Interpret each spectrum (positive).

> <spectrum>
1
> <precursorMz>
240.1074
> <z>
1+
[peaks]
> 61.029 <0.06> [C2H5O2+]
> 69.033 <0.19> [C4H5O+]
> 73.028 <0.06> [C3H5O2+]
> 81.033 <0.16> [C5H5O+]
> 85.028 <0.41> [C4H5O2+]
> 97.028 <0.15> [C5H5O2+]
> 99.044 <0.09> [C5H7O2+]
> 108.044 <0.06>
> 109.028 <0.47> [C6H5O2+]
> 127.039 <0.67> [C6H7O3+]
> 133.049 <0.06> [C5H9O4+]
> 145.049 <0.23> [C6H9O4+ loss of C2H9NO3]
> 169.049 <0.06> [C8H9O4+ loss of H9NO3]
> 187.060 <1.00> [C8H11O5+ loss of 2 H2O + NH3]
> 188.063 <0.05>
> 198.112 <0.41>
> 199.116 <0.08>
> 205.070 <0.71> [C8H13O6+ loss of H2O + NH3]
Assignment: Ion C8H18NO7+, likely [M+NH4]+ of C8H14O7; structure open. RT = 0.4 min

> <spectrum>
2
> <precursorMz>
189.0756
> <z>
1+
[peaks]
> 55.054 <0.09> [C4H7+]
> 61.029 <0.18> [C2H5O2+]
> 69.033 <1.00> [C4H5O+]
> 71.049 <0.09> [C4H7O+]
> 72.081 <0.09>
> 81.033 <0.10> [C5H5O+]
> 83.049 <0.70> [C5H7O+]
> 84.044 <0.04>
> 84.081 <0.05>
> 85.028 <0.11> [C4H5O2+]
> 86.096 <0.07>
> 99.044 <0.39> [C5H7O2+ loss of C3H6O3]
> 111.044 <0.34> [C6H7O2+ loss of C2H6O3]
> 126.091 <0.06>
> 129.054 <0.99> [C6H9O3+ loss of C2H4O2]
> 130.050 <0.15>
> 147.065 <0.11> [C6H11O4+ loss of C2H2O]
> 189.076 <0.31> [C8H13O5+ (precursor)]
Assignment: Ion C8H13O5+, likely [M+H]+ of C8H12O5; structure open. RT = 0.3 min.
Structure candidates for C8H12O5 [M+H]+, most likely first: Isosorbide-2-acetate, CC(=O)OC1COC2C(O)COC12 (0.20) | CC(=O)OC1CC2OCC(O2)C1O (0.04) | none of these (0.76)

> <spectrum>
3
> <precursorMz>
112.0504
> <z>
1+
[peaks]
> 55.054 <0.01>
> 67.054 <0.01>
> 69.033 <0.04>
> 69.045 <0.03> [C3H5N2+ loss of HNCO]
> 70.029 <0.10> [C3H4NO+ loss of CH2N2]
> 70.065 <0.02>
> 71.049 <0.01>
> 83.049 <0.01>
> 83.060 <0.03>
> 94.040 <0.01> [C4H4N3+ loss of H2O]
> 95.024 <0.08> [C4H3N2O+ loss of NH3]
> 95.049 <0.01>
> 96.008 <0.06>
> 112.050 <1.00> [C4H6N3O+ (precursor)]
Assignment: Ion C4H6N3O+, likely [M+H]+ of C4H5N3O; structure open. RT = 0.3 min.
Structure candidates for C4H5N3O [M+H]+, most likely first: Isocytosine, Nc1nc(=O)cc[nH]1 (0.36) | Cytosine, N=c1ccnc(O)[nH]1 (0.13) | 1,3-dihydro-1,3,5-triazepin-2-one, O=C1NC=CN=CN1 (0.07) | none of these (0.44)

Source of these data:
Sample origin: Alternaria
Mass spectrometer: Q Exactive
This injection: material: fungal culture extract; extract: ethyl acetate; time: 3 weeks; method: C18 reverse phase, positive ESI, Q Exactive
Project: Chemical and Genetic Fungal Diversity
Repository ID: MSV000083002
